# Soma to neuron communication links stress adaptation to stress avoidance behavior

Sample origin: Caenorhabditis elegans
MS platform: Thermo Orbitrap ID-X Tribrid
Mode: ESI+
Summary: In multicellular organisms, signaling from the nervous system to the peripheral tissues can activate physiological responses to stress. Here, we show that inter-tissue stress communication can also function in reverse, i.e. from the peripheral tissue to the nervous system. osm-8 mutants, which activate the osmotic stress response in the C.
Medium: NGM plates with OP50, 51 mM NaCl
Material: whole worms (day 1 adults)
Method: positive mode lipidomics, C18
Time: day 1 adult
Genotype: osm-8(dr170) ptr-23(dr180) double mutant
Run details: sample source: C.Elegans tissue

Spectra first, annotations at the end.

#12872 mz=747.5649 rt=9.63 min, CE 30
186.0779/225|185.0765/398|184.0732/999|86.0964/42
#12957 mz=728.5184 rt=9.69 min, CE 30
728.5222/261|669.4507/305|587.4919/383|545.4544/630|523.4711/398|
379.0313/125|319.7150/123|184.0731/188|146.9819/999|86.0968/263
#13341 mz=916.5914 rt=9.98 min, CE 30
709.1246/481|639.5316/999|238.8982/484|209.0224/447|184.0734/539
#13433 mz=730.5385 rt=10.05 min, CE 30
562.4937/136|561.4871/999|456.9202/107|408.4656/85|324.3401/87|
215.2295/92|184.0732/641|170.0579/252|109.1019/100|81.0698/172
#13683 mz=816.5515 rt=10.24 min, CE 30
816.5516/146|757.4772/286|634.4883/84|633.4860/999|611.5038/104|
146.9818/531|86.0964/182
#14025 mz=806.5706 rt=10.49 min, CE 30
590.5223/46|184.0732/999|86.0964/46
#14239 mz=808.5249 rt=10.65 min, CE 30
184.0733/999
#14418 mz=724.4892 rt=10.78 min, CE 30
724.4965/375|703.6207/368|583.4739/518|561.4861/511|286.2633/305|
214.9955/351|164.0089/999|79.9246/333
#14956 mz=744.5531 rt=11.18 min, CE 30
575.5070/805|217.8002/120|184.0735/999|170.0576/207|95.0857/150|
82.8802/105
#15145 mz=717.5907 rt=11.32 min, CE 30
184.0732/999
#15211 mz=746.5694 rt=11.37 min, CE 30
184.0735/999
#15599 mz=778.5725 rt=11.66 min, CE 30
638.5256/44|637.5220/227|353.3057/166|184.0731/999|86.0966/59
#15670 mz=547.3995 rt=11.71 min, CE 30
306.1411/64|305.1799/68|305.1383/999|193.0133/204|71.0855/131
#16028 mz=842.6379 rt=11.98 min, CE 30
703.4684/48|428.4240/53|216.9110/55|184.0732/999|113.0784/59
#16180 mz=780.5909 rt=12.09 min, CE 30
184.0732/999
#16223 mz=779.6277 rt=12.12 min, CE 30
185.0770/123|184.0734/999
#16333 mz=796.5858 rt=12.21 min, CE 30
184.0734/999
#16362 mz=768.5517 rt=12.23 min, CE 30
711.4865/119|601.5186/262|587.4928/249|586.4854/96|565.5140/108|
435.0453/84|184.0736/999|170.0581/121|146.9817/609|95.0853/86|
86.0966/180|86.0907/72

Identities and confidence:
12872 (747.5649): Composition C40H80N2O8P+; not identified further. Another ion of the same compound would help confirm this.
12957 (728.5184): Composition C38H76NNaO8P+; not identified further. Class: Glycerophospholipids.
13341 (916.5914): Precursor ion composition C48H87NO13P+; no structure assigned.
13433 (730.5385): [M+H]+ of PC 32:2, C40H76NO8P (rule-based lipid annotation).
13683 (816.5515): Peaks explained: 757.4772 C42H71NaO8P+, 611.5038 C40H67O4+, 146.9818 C2H5NaO4P+, 86.0964 C5H12N+. Composition C45H80NNaO8P+; not identified further. Class: Glycerophospholipids.
14025 (806.5706): phosphatidylcholine; PC 38:6; C46H80NO8P; [M+H]+.
14239 (808.5249): Composition C43H80KNO8P+; not identified further. Class: Glycerophospholipids. Another ion of the same compound would help confirm this.
14418 (724.4892): Tentative composition C38H72NNaO8P+.
14956 (744.5531): Composition C41H79NO8P+; not identified further. Class: Glycerophospholipids.
15145 (717.5907): [M+H]+ of SM 35:1;O2, C40H81N2O6P (rule-based lipid annotation).
15211 (746.5694): C41H81NO8P+; most likely C41H80NO8P as [M+H]+. No structure assigned. Class: Glycerophospholipids.
15599 (778.5725): Composition C45H81NO7P+; not identified further. Class: Glycerophospholipids.
15670 (547.3995): C33H55O6+; most likely C33H54O6 as [M+H]+. No structure assigned. Class: Benzene and substituted derivatives.
Structure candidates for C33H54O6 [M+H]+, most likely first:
  trioctyl benzene-1,2,4-tricarboxylate, CCCCCCCCOC(=O)c1ccc(C(=O)OCCCCCCCC)c(C(=O)OCCCCCCCC)c1, p=0.19
  Tris(2-ethylhexyl)trimellitate, CCCCC(CC)COC(=O)c1ccc(C(=O)OCC(CC)CCCC)c(C(=O)OCC(CC)CCCC)c1, p=0.15
  tris(6-methylheptyl) benzene-1,2,4-tricarboxylate, CC(C)CCCCCOC(=O)c1ccc(C(=O)OCCCCCC(C)C)c(C(=O)OCCCCCC(C)C)c1, p=0.06
  something else, p=0.60
16028 (842.6379): Not annotated.
16180 (780.5909): Composition C45H83NO7P+; not identified further. Class: Glycerophospholipids.
16223 (779.6277): C42H88N2O8P+; most likely C42H84NO8P as [M+NH4]+. No structure assigned. Class: Glycerophospholipids.
16333 (796.5858): Composition C45H83NO8P+; not identified further. Class: Glycerophospholipids.
16362 (768.5517): Composition C41H80NNaO8P+; not identified further. Class: Glycerophospholipids. Another ion of the same compound would help confirm this.
